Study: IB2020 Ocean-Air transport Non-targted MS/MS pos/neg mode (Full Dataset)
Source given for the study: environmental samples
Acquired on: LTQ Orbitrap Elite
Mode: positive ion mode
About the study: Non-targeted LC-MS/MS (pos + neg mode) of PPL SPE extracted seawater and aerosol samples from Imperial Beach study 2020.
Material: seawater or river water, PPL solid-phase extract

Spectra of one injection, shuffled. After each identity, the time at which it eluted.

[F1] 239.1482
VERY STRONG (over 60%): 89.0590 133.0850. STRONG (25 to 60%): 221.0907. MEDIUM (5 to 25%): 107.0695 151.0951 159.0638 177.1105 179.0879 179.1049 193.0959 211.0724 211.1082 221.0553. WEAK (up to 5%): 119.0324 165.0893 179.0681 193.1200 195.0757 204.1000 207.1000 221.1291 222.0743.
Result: Likely formula C10H22O6 ([M+H]+, ion C10H23O6+). Confidence 0.95. Observed at 0.9 min.
Annotated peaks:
89.0590 = C4H9O2+
107.0695 = C4H11O3+
133.0850 = C6H13O3+
151.0951 = C6H15O4+
159.0638 = C7H11O4+
177.1105 = C8H17O4+
Ranked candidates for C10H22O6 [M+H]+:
pentaethylene glycol, OCCOCCOCCOCCOCCO (0.41)
not listed (0.59)

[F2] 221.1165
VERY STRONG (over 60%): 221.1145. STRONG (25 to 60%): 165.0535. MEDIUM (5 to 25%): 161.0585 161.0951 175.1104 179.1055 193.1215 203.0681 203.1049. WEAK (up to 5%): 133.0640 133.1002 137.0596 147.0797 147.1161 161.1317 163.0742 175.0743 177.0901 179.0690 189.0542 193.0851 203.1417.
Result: The ion is C13H17O3+. Confidence 1.00. Observed at 0.8 min.
Annotated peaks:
133.0640 = C9H9O+
133.1002 = C10H13+
137.0596 = C8H9O2+
147.0797 = C10H11O+
147.1161 = C11H15+
161.0585 = C10H9O2+
161.0951 = C11H13O+
163.0742 = C10H11O2+
165.0535 = C9H9O3+
175.0743 = C11H11O2+
175.1104 = C12H15O+
177.0901 = C11H13O2+
179.0690 = C10H11O3+
179.1055 = C11H15O2+
193.0851 = C11H13O3+
193.1215 = C12H17O2+
203.1049 = C13H15O2+
221.1145 = C13H17O3+ precursor

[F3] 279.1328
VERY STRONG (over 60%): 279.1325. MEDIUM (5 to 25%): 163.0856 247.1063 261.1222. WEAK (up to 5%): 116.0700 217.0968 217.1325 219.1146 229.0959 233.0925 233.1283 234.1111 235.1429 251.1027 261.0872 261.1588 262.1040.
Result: The ion is C14H19N2O4+. Confidence 0.99. Observed at 2.2 min.
Annotated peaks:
116.0700 = C5H10NO2+
163.0856 = C9H11N2O+
217.1325 = C13H17N2O+
229.0959 = C13H13N2O2+
234.1111 = C13H16NO3+
235.1429 = C13H19N2O2+
247.1063 = C13H15N2O3+
261.1222 = C14H17N2O3+
279.1325 = C14H19N2O4+ precursor

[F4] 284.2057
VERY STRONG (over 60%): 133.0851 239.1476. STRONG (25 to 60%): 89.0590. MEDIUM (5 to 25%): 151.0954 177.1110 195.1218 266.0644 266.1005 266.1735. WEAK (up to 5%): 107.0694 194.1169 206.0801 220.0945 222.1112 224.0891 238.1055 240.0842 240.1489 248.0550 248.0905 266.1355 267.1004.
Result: Likely formula C12H26O6 ([M+NH4]+, ion C12H30NO6+). Class: Organooxygen compounds. Confidence 0.92. Observed at 2.1 min.
Annotated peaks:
89.0590 = C4H9O2+
133.0851 = C6H13O3+
151.0954 = C6H15O4+
195.1218 = C8H19O5+
239.1476 = C10H23O6+
Ranked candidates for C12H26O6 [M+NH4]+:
3,6,9,12,15-Pentaoxaheptadecan-1-ol, CCOCCOCCOCCOCCOCCO (0.41)
not listed (0.59)

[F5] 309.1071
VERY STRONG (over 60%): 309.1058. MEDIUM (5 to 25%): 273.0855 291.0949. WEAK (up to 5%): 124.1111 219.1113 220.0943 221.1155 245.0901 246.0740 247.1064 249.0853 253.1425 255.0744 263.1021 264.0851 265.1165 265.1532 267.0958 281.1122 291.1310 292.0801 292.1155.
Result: The ion is C14H17N2O6+. Confidence 1.00. Observed at 1.1 min.
Annotated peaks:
124.1111 = C8H14N+
221.1155 = C13H17O3+
247.1064 = C13H15N2O3+
264.0851 = C13H14NO5+
265.1165 = C13H17N2O4+
273.0855 = C14H13N2O4+
291.0949 = C14H15N2O5+
292.0801 = C14H14NO6+
309.1058 = C14H17N2O6+ precursor
Ranked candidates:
Indicaxanthin, O=C([O-])C1=CC(=CC=[N+]2CCCC2C(=O)O)CC(C(=O)O)N1 as [M+H]+ (0.21)
O=C(O)C1=NC(C(=O)O)CC(C=CNC(CCCO)C(=O)O)=C1 as [M+H-H2O]+ (0.04)
not listed (0.75)

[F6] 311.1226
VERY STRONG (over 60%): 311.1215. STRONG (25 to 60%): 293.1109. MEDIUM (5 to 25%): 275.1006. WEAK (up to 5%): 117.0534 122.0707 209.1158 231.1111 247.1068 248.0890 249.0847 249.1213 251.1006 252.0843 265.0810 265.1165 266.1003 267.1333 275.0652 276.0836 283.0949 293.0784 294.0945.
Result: The ion is C14H19N2O6+. Confidence 1.00. Observed at 1.0 min.
Annotated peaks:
249.1213 = C13H17N2O3+
265.1165 = C13H17N2O4+
275.1006 = C14H15N2O4+
293.1109 = C14H17N2O5+
311.1215 = C14H19N2O6+ precursor
Ranked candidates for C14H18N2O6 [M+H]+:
O=C(O)CCCCN=CC=C1C=C(C(=O)O)NC(C(=O)O)C1 (0.18)
O=C(O)CCCNC1=CC(=O)C(NCCCC(=O)O)=CC1=O (0.16)
not listed (0.66)

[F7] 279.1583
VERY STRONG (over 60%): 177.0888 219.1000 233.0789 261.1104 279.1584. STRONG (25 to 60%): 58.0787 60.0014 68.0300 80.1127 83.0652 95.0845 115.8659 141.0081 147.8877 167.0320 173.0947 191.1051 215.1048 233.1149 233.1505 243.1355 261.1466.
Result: The ion is C16H23O4+. Confidence 0.99. Observed at 0.1 min.
Annotated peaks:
95.0845 = C7H11+
167.0320 = C8H7O4+
173.0947 = C12H13O+
177.0888 = C11H13O2+
191.1051 = C12H15O2+
215.1048 = C14H15O2+
219.1000 = C13H15O3+
233.1149 = C14H17O3+
243.1355 = C16H19O2+
261.1466 = C16H21O3+
279.1584 = C16H23O4+ precursor

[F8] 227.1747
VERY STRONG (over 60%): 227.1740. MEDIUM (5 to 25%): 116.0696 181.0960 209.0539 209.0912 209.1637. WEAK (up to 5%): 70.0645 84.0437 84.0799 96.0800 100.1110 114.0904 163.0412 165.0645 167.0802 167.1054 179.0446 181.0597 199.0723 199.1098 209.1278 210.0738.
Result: The ion is C12H23N2O2+. Confidence 0.99. Observed at 0.8 min.
Annotated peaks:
70.0645 = C4H8N+
84.0437 = C4H6NO+
84.0799 = C5H10N+
96.0800 = C6H10N+
100.1110 = C6H14N+
114.0904 = C6H12NO+
116.0696 = C5H10NO2+
167.1054 = C10H15O2+
209.1637 = C12H21N2O+
227.1740 = C12H23N2O2+ precursor

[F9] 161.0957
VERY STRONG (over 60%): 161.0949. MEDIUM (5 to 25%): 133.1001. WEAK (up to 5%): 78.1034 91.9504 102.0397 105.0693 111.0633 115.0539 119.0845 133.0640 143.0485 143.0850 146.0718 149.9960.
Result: The ion is C11H13O+. Confidence 1.00. Observed at 0.4 min.
Annotated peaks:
105.0693 = C8H9+
115.0539 = C9H7+
119.0845 = C9H11+
133.0640 = C9H9O+
133.1001 = C10H13+
143.0850 = C11H11+
146.0718 = C10H10O+•
161.0949 = C11H13O+ precursor

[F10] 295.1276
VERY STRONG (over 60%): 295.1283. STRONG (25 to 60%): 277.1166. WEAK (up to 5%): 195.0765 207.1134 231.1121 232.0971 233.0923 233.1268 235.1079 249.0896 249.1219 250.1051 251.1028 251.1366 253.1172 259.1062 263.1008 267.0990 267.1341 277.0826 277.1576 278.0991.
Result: The ion is C14H19N2O5+. Confidence 1.00. Observed at 2.0 min.
Annotated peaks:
233.1268 = C13H17N2O2+
249.1219 = C13H17N2O3+
250.1051 = C13H16NO4+
251.1366 = C13H19N2O3+
259.1062 = C14H15N2O3+
263.1008 = C13H15N2O4+
277.1166 = C14H17N2O4+
295.1283 = C14H19N2O5+ precursor

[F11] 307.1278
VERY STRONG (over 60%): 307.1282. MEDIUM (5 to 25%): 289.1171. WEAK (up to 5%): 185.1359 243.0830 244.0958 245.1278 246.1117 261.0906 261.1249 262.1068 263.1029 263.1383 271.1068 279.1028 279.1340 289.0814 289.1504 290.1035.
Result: The ion is C15H19N2O5+. Confidence 0.99. Observed at 1.5 min.
Annotated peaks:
244.0958 = C14H14NO3+
289.1171 = C15H17N2O4+
307.1282 = C15H19N2O5+ precursor

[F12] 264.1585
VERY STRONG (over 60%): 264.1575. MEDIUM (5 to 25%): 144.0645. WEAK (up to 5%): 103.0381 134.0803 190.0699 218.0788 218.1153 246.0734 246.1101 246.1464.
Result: The ion is C15H22NO3+. Confidence 0.94. Observed at 1.1 min.
Annotated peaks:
134.0803 = C5H12NO3+
144.0645 = C6H10NO3+
264.1575 = C15H22NO3+ precursor

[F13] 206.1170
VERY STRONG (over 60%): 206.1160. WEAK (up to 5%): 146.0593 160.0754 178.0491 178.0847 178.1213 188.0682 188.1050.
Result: The ion is C12H16NO2+. Confidence 0.98. Observed at 1.9 min.
Annotated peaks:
146.0593 = C9H8NO+
160.0754 = C10H10NO+
178.0847 = C10H12NO2+
178.1213 = C11H16NO+
188.1050 = C12H14NO+
206.1160 = C12H16NO2+ precursor

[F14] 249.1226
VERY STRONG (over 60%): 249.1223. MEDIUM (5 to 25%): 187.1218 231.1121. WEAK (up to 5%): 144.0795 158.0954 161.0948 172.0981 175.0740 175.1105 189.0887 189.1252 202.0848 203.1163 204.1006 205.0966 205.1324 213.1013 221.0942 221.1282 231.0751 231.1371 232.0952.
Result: The ion is C13H17N2O3+. Confidence 1.00. Observed at 1.4 min.
Annotated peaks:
144.0795 = C10H10N+
158.0954 = C11H12N+
175.0740 = C11H11O2+
187.1218 = C12H15N2+
189.0887 = C12H13O2+
202.0848 = C12H12NO2+
203.1163 = C12H15N2O+
205.1324 = C12H17N2O+
213.1013 = C13H13N2O+
231.1121 = C13H15N2O2+
232.0952 = C13H14NO3+
249.1223 = C13H17N2O3+ precursor

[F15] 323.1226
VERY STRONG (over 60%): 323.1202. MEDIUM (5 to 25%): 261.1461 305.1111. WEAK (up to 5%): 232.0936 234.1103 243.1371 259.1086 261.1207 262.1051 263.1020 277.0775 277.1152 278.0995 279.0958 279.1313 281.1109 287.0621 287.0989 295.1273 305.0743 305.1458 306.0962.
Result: The ion is C15H19N2O6+. Confidence 0.99. Observed at 1.4 min.
Annotated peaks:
234.1103 = C13H16NO3+
261.1207 = C14H17N2O3+
262.1051 = C14H16NO4+
278.0995 = C14H16NO5+
279.0958 = C13H15N2O5+
279.1313 = C14H19N2O4+
281.1109 = C13H17N2O5+
295.1273 = C14H19N2O5+
305.1111 = C15H17N2O5+
323.1202 = C15H19N2O6+ precursor

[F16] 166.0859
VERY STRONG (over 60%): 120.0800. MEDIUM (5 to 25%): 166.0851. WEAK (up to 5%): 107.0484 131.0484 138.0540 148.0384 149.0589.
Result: Phenylalanine, NC(Cc1ccccc1)C(=O)O; C9H11NO2, [M+H]+. No standard was run. Confidence 0.93. Observed at 1.2 min.
Annotated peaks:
120.0800 = C8H10N+ phenylalanine immonium
131.0484 = C9H7O+
166.0851 = C9H12NO2+ precursor
Ranked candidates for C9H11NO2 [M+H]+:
Phenylalanine, NC(Cc1ccccc1)C(=O)O (0.93)
not listed (0.07)

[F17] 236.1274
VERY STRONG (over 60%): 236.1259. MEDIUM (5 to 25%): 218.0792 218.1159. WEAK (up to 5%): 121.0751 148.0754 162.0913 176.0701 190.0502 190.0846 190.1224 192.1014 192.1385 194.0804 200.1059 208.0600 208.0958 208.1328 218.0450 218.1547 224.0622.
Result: The ion is C13H18NO3+. Confidence 1.00. Observed at 2.1 min.
Annotated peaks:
148.0754 = C9H10NO+
176.0701 = C10H10NO2+
190.0846 = C11H12NO2+
192.1014 = C11H14NO2+
194.0804 = C10H12NO3+
200.1059 = C13H14NO+
208.0958 = C11H14NO3+
218.1159 = C13H16NO2+
236.1259 = C13H18NO3+ precursor

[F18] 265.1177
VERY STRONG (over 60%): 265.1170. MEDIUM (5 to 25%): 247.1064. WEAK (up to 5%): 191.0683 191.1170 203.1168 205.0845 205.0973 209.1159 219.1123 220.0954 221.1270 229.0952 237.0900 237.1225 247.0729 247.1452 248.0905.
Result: The ion is C13H17N2O4+. Confidence 0.99. Observed at 1.3 min.
Annotated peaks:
191.0683 = C11H11O3+
191.1170 = C11H15N2O+
203.1168 = C12H15N2O+
205.0845 = C12H13O3+
209.1159 = C12H17O3+
220.0954 = C12H14NO3+
221.1270 = C12H17N2O2+
229.0952 = C13H13N2O2+
237.1225 = C12H17N2O3+
247.1064 = C13H15N2O3+
248.0905 = C13H14NO4+
265.1170 = C13H17N2O4+ precursor
Ranked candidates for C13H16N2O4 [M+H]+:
Sanguinolentaquinone, O=C1C=C(NCCCO)c2c(CCO)c[nH]c2C1=O (0.18)
not listed (0.82)

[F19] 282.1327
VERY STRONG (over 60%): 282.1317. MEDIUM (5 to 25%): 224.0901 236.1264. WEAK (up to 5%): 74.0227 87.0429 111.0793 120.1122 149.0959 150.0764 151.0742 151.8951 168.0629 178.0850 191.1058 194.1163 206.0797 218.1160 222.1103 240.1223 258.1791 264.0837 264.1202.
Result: Likely formula C14H19NO5 ([M+H]+, ion C14H20NO5+). Confidence 0.92. Observed at 0.7 min.
Annotated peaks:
74.0227 = C2H4NO2+
87.0429 = C4H7O2+
149.0959 = C10H13O+
151.0742 = C9H11O2+
178.0850 = C10H12NO2+
191.1058 = C12H15O2+
194.1163 = C11H16NO2+
218.1160 = C13H16NO2+
222.1103 = C12H16NO3+
224.0901 = C11H14NO4+
236.1264 = C13H18NO3+
264.1202 = C14H18NO4+
282.1317 = C14H20NO5+ precursor
Ranked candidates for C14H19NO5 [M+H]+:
CC(=O)C=CC=C(C)C1CNC(C(=O)O)C1CC(=O)O (in silico) (0.22)
not listed (0.78)

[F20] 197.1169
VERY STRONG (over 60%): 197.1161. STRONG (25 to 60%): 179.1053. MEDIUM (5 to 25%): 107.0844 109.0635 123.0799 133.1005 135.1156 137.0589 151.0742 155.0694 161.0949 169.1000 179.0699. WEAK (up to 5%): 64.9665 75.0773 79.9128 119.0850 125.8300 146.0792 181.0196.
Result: C11H16O3, [M+H]+: Loliolide or an isomer (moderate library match). CC1(C)CC(O)CC2(C)OC(=O)C=C12. Observed at 0.3 min.
Annotated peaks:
107.0844 = C8H11+
109.0635 = C7H9O+
119.0850 = C9H11+
123.0799 = C8H11O+
133.1005 = C10H13+
135.1156 = C10H15+
137.0589 = C8H9O2+
151.0742 = C9H11O2+
161.0949 = C11H13O+
179.1053 = C11H15O2+
197.1161 = C11H17O3+ precursor

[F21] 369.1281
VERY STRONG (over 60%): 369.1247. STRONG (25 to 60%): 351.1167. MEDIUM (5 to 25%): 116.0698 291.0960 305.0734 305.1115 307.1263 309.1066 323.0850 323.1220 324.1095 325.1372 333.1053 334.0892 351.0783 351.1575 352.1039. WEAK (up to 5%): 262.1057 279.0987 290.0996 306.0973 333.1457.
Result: Formula only (level 4): C16H20N2O8, [M+H]+. Observed at 1.2 min.
Annotated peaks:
116.0698 = C5H10NO2+
262.1057 = C14H16NO4+
290.0996 = C15H16NO5+
291.0960 = C14H15N2O5+
305.1115 = C15H17N2O5+
307.1263 = C15H19N2O5+
309.1066 = C14H17N2O6+
323.0850 = C14H15N2O7+
323.1220 = C15H19N2O6+
325.1372 = C15H21N2O6+
333.1053 = C16H17N2O6+
334.0892 = C16H16NO7+
351.1167 = C16H19N2O7+
369.1247 = C16H21N2O8+ precursor
